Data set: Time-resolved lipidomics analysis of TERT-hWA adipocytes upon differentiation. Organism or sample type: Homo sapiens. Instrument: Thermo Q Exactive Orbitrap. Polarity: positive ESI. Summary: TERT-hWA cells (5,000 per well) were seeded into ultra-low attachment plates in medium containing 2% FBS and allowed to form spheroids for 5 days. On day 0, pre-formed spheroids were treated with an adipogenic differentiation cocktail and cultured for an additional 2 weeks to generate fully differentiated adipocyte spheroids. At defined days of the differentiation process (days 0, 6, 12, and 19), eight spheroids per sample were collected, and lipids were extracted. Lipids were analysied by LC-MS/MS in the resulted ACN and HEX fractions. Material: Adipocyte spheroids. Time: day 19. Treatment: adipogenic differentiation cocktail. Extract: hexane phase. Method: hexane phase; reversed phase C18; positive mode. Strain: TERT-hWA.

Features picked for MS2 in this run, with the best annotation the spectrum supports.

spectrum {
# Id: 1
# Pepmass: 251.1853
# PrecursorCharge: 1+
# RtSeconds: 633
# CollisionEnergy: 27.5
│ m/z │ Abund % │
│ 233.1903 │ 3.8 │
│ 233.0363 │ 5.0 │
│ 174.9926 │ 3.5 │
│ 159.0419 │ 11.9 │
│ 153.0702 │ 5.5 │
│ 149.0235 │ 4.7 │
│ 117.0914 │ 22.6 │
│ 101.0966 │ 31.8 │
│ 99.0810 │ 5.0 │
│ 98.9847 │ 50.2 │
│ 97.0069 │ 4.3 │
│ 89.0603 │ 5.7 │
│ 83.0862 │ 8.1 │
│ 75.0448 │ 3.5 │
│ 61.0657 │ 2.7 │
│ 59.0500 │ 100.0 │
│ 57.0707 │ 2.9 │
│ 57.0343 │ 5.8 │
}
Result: Likely formula C12H26O5 ([M+H]+, ion C12H27O5+).
Peak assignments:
57.0343 C3H5O+
59.0500 C3H7O+
83.0862 C6H11+
89.0603 C4H9O2+
99.0810 C6H11O+
101.0966 C6H13O+
117.0914 C6H13O2+
Candidates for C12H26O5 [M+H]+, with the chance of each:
Tetrapropylene glycol, CC(O)COC(C)COC(C)COC(C)CO 31%
1-[2-[2-(2-hydroxypropoxy)propoxy]propoxy]propan-2-ol, CC(O)COCC(C)OCC(C)OCC(C)O 6%
3-[3-[3-(3-hydroxypropoxy)propoxy]propoxy]propan-1-ol, OCCCOCCCOCCCOCCCO 5%
CC(O)COC(C)COCC(C)OCC(C)O 3%
other 55%

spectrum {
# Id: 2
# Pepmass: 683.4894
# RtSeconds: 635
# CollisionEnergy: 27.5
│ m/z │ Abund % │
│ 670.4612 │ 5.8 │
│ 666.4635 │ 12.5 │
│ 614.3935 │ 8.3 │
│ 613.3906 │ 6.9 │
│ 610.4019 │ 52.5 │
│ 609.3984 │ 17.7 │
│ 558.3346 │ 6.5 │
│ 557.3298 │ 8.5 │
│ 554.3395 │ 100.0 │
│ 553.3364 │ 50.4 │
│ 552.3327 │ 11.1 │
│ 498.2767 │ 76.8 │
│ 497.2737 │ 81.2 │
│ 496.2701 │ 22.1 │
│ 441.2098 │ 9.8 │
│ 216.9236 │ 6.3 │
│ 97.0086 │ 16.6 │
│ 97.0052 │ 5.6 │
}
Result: No annotation.

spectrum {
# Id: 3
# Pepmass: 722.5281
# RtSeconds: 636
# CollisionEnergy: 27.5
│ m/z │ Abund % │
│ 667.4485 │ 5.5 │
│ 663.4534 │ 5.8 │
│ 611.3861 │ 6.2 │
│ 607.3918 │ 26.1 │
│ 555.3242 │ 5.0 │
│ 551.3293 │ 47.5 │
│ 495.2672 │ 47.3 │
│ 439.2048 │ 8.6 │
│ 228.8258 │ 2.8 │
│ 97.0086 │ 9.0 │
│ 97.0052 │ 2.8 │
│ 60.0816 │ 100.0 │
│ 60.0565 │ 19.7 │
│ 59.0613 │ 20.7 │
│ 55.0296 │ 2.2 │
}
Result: Not annotated.

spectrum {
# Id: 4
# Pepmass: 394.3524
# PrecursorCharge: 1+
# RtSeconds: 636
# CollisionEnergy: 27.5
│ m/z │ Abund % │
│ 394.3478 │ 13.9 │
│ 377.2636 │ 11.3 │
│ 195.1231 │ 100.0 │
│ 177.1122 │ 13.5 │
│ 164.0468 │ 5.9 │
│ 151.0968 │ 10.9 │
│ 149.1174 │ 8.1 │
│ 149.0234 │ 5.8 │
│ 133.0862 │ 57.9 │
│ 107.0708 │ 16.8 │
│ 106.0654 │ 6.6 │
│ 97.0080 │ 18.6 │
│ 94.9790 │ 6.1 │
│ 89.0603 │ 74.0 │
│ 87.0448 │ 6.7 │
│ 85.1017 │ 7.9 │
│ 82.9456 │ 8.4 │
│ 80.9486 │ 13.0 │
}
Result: Likely formula C21H44O5 ([M+NH4]+, ion C21H48NO5+). Likely class: Organooxygen compounds.
Peak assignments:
85.1017 C6H13+
87.0448 C4H7O2+
107.0708 C4H11O3+
149.1174 C7H17O3+
151.0968 C6H15O4+
195.1231 C8H19O5+
Candidates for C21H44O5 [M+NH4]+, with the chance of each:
2-[2-[2-(2-tridecoxyethoxy)ethoxy]ethoxy]ethanol, CCCCCCCCCCCCCOCCOCCOCCOCCO 13%
2-[2-[2-(2-tridecan-7-yloxyethoxy)ethoxy]ethoxy]ethanol, CCCCCCC(CCCCCC)OCCOCCOCCOCCO 6%
CCCCCCCCCCCC(C)OCCOCCOCCOCCO (in silico) 4%
other 77%

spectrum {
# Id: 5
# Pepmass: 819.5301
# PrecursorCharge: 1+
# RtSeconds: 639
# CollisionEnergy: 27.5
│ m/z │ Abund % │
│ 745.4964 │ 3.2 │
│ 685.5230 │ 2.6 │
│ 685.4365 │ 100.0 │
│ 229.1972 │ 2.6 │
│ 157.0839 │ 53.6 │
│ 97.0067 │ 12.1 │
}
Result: Unassigned.

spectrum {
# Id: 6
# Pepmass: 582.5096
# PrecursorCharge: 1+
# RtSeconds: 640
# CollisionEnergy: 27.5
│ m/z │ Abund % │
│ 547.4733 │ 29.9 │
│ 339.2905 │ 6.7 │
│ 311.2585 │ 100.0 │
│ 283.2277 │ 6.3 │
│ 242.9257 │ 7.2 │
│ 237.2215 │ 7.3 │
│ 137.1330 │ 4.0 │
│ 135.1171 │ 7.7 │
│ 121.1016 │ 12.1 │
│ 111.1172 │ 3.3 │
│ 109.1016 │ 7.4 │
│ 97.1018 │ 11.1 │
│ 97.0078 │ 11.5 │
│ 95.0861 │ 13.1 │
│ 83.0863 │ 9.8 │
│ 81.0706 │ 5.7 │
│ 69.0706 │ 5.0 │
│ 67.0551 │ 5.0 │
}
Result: DG 16:1_16:1, C35H64O5, [M+NH4]+; diacylglycerol by its class-specific fragments.
Peak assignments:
67.0551 C5H7+
69.0706 C5H9+
81.0706 C6H9+
83.0863 C6H11+
95.0861 C7H11+
97.1018 C7H13+
109.1016 C8H13+
121.1016 C9H13+
135.1171 C10H15+
137.1330 C10H17+
237.2215 C16H29O+
283.2277 C17H31O3+
311.2585 C19H35O3+
339.2905 C21H39O3+
547.4733 C35H63O4+

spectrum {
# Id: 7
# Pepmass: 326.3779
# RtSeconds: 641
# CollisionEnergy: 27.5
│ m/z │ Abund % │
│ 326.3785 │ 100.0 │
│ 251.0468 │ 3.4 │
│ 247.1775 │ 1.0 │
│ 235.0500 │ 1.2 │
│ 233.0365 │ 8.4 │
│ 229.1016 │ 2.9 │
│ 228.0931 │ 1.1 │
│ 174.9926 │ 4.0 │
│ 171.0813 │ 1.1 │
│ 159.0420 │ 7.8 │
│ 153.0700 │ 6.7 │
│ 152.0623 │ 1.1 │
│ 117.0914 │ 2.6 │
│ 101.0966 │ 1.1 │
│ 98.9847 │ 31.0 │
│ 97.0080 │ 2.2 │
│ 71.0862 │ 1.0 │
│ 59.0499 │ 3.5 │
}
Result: Unassigned.

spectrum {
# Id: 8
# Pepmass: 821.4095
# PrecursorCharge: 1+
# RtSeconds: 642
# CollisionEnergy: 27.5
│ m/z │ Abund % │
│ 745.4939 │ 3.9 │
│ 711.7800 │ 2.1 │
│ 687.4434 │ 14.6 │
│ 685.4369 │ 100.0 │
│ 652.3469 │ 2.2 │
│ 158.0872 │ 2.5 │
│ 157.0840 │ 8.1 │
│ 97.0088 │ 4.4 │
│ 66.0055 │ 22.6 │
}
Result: Unassigned.

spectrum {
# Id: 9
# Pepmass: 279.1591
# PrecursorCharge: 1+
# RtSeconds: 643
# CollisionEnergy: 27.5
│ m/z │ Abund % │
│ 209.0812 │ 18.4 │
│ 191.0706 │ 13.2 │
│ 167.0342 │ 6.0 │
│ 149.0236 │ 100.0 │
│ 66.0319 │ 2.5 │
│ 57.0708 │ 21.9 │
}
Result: Likely formula C16H22O4 ([M+H]+, ion C16H23O4+).
Peak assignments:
57.0708 C4H9+
149.0236 C8H5O3+
167.0342 C8H7O4+
191.0706 C11H11O3+
209.0812 C11H13O4+
Candidates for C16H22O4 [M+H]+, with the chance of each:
2-O-pentan-2-yl 1-O-propyl benzene-1,2-dicarboxylate, CCCOC(=O)c1ccccc1C(=O)OC(C)CCC 6%
Dibutyl phthalate, CCCCOC(=O)c1ccccc1C(=O)OCCCC 4%
Diisobutyl phthalate, CC(C)COC(=O)c1ccccc1C(=O)OCC(C)C 3%
other 87%

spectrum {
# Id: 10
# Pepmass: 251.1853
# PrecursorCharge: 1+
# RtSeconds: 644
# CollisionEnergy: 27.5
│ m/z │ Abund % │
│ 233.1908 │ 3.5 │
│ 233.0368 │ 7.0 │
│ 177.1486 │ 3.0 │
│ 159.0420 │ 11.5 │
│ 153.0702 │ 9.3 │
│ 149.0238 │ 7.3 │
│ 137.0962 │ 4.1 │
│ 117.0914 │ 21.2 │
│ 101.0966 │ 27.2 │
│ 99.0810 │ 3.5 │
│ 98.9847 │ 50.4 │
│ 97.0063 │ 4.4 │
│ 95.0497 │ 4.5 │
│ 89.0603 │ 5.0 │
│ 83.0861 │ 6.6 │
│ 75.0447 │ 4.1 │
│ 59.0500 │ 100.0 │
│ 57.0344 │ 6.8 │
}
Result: Likely formula C12H26O5 ([M+H]+, ion C12H27O5+).
Peak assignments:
57.0344 C3H5O+
59.0500 C3H7O+
75.0447 C3H7O2+
83.0861 C6H11+
89.0603 C4H9O2+
95.0497 C6H7O+
101.0966 C6H13O+
117.0914 C6H13O2+
137.0962 C9H13O+
Candidates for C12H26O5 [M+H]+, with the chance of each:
Tetrapropylene glycol, CC(O)COC(C)COC(C)COC(C)CO 31%
1-[2-[2-(2-hydroxypropoxy)propoxy]propoxy]propan-2-ol, CC(O)COCC(C)OCC(C)OCC(C)O 6%
3-[3-[3-(3-hydroxypropoxy)propoxy]propoxy]propan-1-ol, OCCCOCCCOCCCOCCCO 5%
CC(O)COC(C)COCC(C)OCC(C)O 3%
other 55%

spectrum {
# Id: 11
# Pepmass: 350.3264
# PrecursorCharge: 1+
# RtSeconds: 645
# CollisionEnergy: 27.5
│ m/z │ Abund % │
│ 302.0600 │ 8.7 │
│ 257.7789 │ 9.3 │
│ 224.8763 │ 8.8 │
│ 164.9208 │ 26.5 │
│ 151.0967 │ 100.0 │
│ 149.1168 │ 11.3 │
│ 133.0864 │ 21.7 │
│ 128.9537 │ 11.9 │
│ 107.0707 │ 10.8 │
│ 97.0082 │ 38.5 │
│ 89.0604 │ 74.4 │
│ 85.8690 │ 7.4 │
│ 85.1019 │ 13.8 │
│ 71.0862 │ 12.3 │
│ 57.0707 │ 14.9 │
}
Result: Likely formula C19H40O4 ([M+NH4]+, ion C19H44NO4+).
Peak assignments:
57.0707 C4H9+
71.0862 C5H11+
85.1019 C6H13+
107.0707 C4H11O3+
149.1168 C7H17O3+
151.0967 C6H15O4+
Candidates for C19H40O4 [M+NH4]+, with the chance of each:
2-[2-(2-tridecoxyethoxy)ethoxy]ethanol, CCCCCCCCCCCCCOCCOCCOCCO 49%
2-[2-(2-tridecan-2-yloxyethoxy)ethoxy]ethanol, CCCCCCCCCCCC(C)OCCOCCOCCO 5%
other 46%

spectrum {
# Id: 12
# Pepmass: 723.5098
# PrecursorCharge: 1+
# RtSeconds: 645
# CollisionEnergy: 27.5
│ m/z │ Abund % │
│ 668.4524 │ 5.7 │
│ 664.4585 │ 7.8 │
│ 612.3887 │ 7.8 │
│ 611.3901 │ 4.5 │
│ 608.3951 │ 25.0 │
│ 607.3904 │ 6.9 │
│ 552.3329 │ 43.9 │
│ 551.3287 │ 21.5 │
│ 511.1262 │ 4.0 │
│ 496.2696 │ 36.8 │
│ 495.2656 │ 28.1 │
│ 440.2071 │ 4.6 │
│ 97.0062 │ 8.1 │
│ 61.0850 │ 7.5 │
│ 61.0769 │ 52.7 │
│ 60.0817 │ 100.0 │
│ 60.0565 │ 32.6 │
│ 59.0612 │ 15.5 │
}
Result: Not annotated.

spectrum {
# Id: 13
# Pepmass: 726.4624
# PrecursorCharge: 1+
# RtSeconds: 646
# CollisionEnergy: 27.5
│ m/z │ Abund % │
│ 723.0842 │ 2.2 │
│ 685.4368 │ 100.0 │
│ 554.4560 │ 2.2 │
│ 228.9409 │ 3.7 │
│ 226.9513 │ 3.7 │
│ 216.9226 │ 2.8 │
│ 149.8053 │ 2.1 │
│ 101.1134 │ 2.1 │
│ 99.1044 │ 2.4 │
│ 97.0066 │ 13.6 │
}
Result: Unassigned.

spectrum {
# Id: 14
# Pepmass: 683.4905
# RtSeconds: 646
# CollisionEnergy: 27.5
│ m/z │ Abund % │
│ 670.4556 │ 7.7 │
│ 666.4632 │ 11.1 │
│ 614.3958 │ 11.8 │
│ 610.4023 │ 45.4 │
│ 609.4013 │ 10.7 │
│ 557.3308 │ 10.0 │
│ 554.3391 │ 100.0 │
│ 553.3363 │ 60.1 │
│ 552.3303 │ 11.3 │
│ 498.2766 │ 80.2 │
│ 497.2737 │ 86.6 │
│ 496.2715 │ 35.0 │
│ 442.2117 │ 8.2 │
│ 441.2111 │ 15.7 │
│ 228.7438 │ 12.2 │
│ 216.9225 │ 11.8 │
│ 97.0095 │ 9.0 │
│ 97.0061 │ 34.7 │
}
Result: Not annotated.

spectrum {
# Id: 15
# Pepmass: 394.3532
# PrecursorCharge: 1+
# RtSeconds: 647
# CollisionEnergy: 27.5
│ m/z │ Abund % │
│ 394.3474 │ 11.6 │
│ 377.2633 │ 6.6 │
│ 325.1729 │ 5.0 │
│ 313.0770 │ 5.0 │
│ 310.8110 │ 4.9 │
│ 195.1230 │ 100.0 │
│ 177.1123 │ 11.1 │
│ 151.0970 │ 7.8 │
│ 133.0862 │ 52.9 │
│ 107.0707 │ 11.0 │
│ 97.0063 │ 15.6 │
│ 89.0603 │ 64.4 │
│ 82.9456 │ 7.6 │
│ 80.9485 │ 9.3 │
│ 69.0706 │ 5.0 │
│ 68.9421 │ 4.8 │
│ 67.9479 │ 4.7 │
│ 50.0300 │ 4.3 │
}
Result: Likely formula C21H44O5 ([M+NH4]+, ion C21H48NO5+).
Peak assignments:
69.0706 C5H9+
107.0707 C4H11O3+
151.0970 C6H15O4+
195.1230 C8H19O5+
Candidates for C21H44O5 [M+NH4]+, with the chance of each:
2-[2-[2-(2-tridecoxyethoxy)ethoxy]ethoxy]ethanol, CCCCCCCCCCCCCOCCOCCOCCOCCO 13%
2-[2-[2-(2-tridecan-7-yloxyethoxy)ethoxy]ethoxy]ethanol, CCCCCCC(CCCCCC)OCCOCCOCCOCCO 6%
CCCCCCCCCCCC(C)OCCOCCOCCOCCO (in silico) 4%
other 77%

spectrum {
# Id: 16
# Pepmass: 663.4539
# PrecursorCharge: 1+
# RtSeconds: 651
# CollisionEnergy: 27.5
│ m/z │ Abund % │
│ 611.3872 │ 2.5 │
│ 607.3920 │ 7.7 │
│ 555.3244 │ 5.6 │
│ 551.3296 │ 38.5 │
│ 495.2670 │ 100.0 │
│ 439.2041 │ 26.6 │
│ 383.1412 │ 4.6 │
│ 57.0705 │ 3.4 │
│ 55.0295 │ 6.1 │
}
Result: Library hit: Tris(2,4-di-tert-butylphenyl)phosphate; C42H63O4P; [M+H]+; CC(C)(C)c1ccc(OP(=O)(Oc2ccc(C(C)(C)C)cc2C(C)(C)C)Oc2ccc(C(C)(C)C)cc2C(C)(C)C)c(C(C)(C)C)c1.
Peak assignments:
383.1412 C22H24O4P+
439.2041 C26H32O4P+
495.2670 C30H40O4P+
551.3296 C34H48O4P+
607.3920 C38H56O4P+

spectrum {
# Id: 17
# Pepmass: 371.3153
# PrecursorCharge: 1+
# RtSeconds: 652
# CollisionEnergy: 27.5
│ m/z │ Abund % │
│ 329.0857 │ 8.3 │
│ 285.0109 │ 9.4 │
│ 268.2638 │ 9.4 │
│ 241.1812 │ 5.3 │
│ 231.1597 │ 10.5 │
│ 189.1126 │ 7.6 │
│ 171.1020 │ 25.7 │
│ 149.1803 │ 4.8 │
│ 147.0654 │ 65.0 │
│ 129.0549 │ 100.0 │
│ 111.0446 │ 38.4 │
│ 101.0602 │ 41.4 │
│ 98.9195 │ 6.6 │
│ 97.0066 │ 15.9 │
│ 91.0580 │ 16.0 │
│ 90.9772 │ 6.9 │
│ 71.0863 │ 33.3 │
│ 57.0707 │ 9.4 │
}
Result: C22H42O4, [M+H]+: Di(2-ethylhexyl) adipate or an isomer (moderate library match). CCCCC(CC)COC(=O)CCCCC(=O)OCC(CC)CCCC.
Peak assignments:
57.0707 C4H9+
71.0863 C5H11+
101.0602 C5H9O2+
111.0446 C6H7O2+
129.0549 C6H9O3+
147.0654 C6H11O4+
241.1812 C14H25O3+

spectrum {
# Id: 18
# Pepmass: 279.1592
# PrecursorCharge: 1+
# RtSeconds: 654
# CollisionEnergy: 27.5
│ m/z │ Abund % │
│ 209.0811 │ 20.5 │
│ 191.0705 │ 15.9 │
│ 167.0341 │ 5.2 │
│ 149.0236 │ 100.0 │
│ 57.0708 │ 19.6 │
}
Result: Likely formula C16H22O4 ([M+H]+, ion C16H23O4+).
Peak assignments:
57.0708 C4H9+
149.0236 C8H5O3+
167.0341 C8H7O4+
191.0705 C11H11O3+
209.0811 C11H13O4+
Candidates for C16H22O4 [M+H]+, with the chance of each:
2-O-pentan-2-yl 1-O-propyl benzene-1,2-dicarboxylate, CCCOC(=O)c1ccccc1C(=O)OC(C)CCC 6%
Dibutyl phthalate, CCCCOC(=O)c1ccccc1C(=O)OCCCC 4%
Diisobutyl phthalate, CC(C)COC(=O)c1ccccc1C(=O)OCC(C)C 3%
other 87%

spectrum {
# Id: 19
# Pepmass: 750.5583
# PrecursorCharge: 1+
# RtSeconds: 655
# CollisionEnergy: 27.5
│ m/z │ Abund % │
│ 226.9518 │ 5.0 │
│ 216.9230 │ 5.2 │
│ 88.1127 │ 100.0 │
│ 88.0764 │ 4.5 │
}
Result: No confident match or formula.

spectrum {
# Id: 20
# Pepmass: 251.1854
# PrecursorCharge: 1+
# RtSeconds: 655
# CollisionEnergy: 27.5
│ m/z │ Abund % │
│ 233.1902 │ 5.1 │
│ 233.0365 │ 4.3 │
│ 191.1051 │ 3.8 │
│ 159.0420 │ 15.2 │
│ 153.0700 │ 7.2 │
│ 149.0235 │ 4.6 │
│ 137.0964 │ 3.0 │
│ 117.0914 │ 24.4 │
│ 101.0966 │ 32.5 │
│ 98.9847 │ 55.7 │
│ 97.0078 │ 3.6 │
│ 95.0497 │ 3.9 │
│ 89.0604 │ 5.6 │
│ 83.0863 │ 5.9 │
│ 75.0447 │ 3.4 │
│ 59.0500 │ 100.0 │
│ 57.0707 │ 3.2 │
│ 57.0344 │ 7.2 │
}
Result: Likely formula C12H26O5 ([M+H]+, ion C12H27O5+).
Peak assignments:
57.0344 C3H5O+
59.0500 C3H7O+
83.0863 C6H11+
89.0604 C4H9O2+
101.0966 C6H13O+
117.0914 C6H13O2+
Candidates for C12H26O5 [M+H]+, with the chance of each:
Tetrapropylene glycol, CC(O)COC(C)COC(C)COC(C)CO 31%
1-[2-[2-(2-hydroxypropoxy)propoxy]propoxy]propan-2-ol, CC(O)COCC(C)OCC(C)OCC(C)O 6%
3-[3-[3-(3-hydroxypropoxy)propoxy]propoxy]propan-1-ol, OCCCOCCCOCCCOCCCO 5%
CC(O)COC(C)COCC(C)OCC(C)O 3%
other 55%

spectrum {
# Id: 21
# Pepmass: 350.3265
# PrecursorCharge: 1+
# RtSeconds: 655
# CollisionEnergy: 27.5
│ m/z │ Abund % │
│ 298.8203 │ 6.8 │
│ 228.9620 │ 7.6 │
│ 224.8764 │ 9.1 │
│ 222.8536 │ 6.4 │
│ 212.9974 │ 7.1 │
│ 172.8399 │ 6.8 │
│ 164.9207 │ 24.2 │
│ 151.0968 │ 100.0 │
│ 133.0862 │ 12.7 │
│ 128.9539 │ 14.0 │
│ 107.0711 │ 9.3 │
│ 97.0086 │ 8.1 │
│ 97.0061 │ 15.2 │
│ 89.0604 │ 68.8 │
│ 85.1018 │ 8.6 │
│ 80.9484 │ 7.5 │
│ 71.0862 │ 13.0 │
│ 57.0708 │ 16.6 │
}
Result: Likely formula C19H40O4 ([M+NH4]+, ion C19H44NO4+).
Peak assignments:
57.0708 C4H9+
71.0862 C5H11+
85.1018 C6H13+
107.0711 C4H11O3+
151.0968 C6H15O4+
Candidates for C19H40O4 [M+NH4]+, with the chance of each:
2-[2-(2-tridecoxyethoxy)ethoxy]ethanol, CCCCCCCCCCCCCOCCOCCOCCO 49%
2-[2-(2-tridecan-2-yloxyethoxy)ethoxy]ethanol, CCCCCCCCCCCC(C)OCCOCCOCCO 5%
other 46%

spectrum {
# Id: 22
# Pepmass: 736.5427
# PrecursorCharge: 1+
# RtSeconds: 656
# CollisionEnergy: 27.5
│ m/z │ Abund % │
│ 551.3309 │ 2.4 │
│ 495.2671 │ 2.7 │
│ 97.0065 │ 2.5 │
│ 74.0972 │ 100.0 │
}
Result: No confident match or formula.

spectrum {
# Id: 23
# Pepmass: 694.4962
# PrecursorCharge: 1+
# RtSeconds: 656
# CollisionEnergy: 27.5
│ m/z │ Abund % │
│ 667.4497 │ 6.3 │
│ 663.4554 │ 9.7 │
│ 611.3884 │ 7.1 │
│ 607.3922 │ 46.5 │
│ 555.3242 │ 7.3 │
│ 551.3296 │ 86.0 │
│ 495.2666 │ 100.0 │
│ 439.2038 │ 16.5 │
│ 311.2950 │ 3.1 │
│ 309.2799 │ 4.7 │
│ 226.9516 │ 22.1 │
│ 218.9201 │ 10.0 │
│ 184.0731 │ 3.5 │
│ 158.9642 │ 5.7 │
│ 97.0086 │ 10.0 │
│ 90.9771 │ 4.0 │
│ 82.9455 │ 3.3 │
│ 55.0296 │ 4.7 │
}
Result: Unassigned.

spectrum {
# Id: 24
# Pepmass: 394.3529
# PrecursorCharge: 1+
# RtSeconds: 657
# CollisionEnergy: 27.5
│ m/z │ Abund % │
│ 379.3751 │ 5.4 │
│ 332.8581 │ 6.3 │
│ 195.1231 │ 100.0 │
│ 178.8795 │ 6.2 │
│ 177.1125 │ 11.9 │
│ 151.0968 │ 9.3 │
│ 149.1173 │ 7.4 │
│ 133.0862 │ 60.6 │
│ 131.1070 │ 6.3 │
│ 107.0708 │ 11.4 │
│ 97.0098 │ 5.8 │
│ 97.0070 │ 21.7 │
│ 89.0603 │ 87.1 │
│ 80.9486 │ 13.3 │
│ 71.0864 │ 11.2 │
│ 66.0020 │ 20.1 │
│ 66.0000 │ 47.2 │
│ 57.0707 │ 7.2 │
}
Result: Likely formula C21H44O5 ([M+NH4]+, ion C21H48NO5+). Likely class: Organooxygen compounds.
Peak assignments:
57.0707 C4H9+
71.0864 C5H11+
107.0708 C4H11O3+
131.1070 C7H15O2+
149.1173 C7H17O3+
151.0968 C6H15O4+
195.1231 C8H19O5+
Candidates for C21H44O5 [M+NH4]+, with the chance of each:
2-[2-[2-(2-tridecoxyethoxy)ethoxy]ethoxy]ethanol, CCCCCCCCCCCCCOCCOCCOCCOCCO 13%
2-[2-[2-(2-tridecan-7-yloxyethoxy)ethoxy]ethoxy]ethanol, CCCCCCC(CCCCCC)OCCOCCOCCOCCO 6%
CCCCCCCCCCCC(C)OCCOCCOCCOCCO (in silico) 4%
other 77%

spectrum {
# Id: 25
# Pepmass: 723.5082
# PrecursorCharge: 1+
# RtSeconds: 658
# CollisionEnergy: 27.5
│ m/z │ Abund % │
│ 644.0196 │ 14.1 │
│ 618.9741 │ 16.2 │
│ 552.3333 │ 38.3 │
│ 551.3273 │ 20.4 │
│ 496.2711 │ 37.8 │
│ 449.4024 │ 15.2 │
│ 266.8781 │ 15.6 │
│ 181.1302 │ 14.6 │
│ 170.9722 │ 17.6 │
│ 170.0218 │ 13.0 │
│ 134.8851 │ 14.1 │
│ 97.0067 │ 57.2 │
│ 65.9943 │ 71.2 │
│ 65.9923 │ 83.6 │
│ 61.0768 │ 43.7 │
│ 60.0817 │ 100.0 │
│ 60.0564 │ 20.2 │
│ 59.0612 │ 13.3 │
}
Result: No annotation.

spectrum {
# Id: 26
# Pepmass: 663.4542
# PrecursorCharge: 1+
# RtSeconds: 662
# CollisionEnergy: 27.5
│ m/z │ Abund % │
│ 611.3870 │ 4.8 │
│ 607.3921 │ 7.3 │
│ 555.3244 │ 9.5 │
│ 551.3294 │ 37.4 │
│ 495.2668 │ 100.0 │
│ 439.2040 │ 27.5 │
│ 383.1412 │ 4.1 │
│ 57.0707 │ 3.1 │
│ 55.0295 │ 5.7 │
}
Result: Tris(2,4-di-tert-butylphenyl)phosphate, C42H63O4P, [M+H]+, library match (level 2). SMILES CC(C)(C)c1ccc(OP(=O)(Oc2ccc(C(C)(C)C)cc2C(C)(C)C)Oc2ccc(C(C)(C)C)cc2C(C)(C)C)c(C(C)(C)C)c1.
Peak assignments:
383.1412 C22H24O4P+
439.2040 C26H32O4P+
495.2668 C30H40O4P+
551.3294 C34H48O4P+
607.3921 C38H56O4P+

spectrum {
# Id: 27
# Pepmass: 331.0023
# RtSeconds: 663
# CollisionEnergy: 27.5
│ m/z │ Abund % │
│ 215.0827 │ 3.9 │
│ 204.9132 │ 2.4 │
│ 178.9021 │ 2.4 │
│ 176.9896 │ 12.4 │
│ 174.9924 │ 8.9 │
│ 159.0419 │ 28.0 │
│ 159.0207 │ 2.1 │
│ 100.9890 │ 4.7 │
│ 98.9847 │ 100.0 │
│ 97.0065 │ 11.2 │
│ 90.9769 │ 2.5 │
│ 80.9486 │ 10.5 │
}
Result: Unknown.

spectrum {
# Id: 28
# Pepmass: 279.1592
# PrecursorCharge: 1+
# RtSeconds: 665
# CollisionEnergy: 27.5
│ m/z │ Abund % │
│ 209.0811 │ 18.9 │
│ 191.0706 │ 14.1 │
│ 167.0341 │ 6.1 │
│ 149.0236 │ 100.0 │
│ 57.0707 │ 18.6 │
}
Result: Likely formula C16H22O4 ([M+H]+, ion C16H23O4+). Likely class: Benzene and substituted derivatives.
Peak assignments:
57.0707 C4H9+
149.0236 C8H5O3+
167.0341 C8H7O4+
191.0706 C11H11O3+
209.0811 C11H13O4+
Candidates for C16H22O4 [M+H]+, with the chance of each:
2-O-pentan-2-yl 1-O-propyl benzene-1,2-dicarboxylate, CCCOC(=O)c1ccccc1C(=O)OC(C)CCC 6%
Dibutyl phthalate, CCCCOC(=O)c1ccccc1C(=O)OCCCC 4%
Diisobutyl phthalate, CC(C)COC(=O)c1ccccc1C(=O)OCC(C)C 3%
other 87%

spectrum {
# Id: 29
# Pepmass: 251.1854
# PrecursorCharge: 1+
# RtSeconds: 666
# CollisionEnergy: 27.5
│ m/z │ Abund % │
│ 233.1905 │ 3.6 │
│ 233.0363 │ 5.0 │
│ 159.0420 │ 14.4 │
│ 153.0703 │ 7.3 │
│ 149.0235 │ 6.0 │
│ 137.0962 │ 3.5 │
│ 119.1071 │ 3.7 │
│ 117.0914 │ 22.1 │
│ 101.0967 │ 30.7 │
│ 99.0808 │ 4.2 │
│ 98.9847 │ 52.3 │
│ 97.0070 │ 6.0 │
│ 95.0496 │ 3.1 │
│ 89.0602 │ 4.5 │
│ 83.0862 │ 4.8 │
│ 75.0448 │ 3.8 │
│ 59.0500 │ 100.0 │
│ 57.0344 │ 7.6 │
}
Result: Likely formula C12H26O5 ([M+H]+, ion C12H27O5+). Likely class: Organooxygen compounds.
Peak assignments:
57.0344 C3H5O+
59.0500 C3H7O+
83.0862 C6H11+
89.0602 C4H9O2+
99.0808 C6H11O+
101.0967 C6H13O+
117.0914 C6H13O2+
Candidates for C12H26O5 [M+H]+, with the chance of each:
Tetrapropylene glycol, CC(O)COC(C)COC(C)COC(C)CO 31%
1-[2-[2-(2-hydroxypropoxy)propoxy]propoxy]propan-2-ol, CC(O)COCC(C)OCC(C)OCC(C)O 6%
3-[3-[3-(3-hydroxypropoxy)propoxy]propoxy]propan-1-ol, OCCCOCCCOCCCOCCCO 5%
CC(O)COC(C)COCC(C)OCC(C)O 3%
other 55%
